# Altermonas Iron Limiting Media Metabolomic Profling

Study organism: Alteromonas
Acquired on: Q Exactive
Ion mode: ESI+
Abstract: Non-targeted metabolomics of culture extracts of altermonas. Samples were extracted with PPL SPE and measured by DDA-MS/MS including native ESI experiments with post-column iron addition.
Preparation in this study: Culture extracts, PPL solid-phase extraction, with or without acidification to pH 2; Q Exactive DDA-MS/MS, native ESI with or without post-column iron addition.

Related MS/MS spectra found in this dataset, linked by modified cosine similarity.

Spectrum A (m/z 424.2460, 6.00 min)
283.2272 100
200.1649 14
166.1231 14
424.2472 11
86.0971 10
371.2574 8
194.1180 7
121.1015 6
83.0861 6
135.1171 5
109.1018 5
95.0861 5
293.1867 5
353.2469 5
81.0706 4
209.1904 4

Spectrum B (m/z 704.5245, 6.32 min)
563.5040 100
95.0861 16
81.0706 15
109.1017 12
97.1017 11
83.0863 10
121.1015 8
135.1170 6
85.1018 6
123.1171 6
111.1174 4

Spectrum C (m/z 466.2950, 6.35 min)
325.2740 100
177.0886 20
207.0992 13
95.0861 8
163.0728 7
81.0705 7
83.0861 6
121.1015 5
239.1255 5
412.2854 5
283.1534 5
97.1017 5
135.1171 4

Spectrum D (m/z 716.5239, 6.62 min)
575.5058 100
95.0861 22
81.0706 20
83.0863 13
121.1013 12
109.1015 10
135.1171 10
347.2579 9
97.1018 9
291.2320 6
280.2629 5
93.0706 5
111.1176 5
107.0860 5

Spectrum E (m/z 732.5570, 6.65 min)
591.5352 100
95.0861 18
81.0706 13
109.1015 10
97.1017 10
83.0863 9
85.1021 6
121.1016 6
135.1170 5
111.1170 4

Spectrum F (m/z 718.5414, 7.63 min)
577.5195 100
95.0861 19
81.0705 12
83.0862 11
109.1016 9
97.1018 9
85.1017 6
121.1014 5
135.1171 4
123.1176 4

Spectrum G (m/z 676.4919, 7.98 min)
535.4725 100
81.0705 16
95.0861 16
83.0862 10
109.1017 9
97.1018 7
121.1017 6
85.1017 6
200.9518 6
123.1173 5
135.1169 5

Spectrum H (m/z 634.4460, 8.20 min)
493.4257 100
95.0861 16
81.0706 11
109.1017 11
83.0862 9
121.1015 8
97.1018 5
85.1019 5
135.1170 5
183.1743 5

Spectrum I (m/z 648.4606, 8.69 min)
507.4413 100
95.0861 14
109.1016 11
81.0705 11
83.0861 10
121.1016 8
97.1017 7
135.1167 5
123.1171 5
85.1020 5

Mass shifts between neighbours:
B to F: +14.0168, +CH2
G to F: +42.0494, +C3H6
H to F: +84.0953, +C6H12
D to F: +2.0175, +H2
B to E: +28.0325, +C2H4
H to I: +14.0146, +CH2
C to E: +266.2620, +C18H34O
A to I: +224.2146, +C15H28O

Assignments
F: phosphatidylethanolamine; PE 34:1; C39H76NO8P; [M+H]+.
B: Level 3: PE 33:1 | C38H74NO8P | [M+H]+.
G: Level 3: PE 31:1 | C36H70NO8P | [M+H]+.
H: Level 3: PE 28:1 | C33H64NO8P | [M+H]+.
D: PE 34:2, C39H74NO8P, [M+H]+; phosphatidylethanolamine by its class-specific fragments.
E: Fragments are those of a phosphatidylethanolamine. Mass fits PE 35:1, C40H78NO8P, as [M+H]+. Only the total of carbons and double bonds is known.
I: Lipid: PE 29:1 (C34H66NO8P, [M+H]+). Sum composition; the individual chains are not resolved.
C: LPE 17:1, C22H44NO7P, [M+H]+; lysophosphatidylethanolamine by its class-specific fragments.
A: LPE 14:1, C19H38NO7P, [M+H]+; lysophosphatidylethanolamine by its class-specific fragments. The chain is known only by its carbons and double bonds.
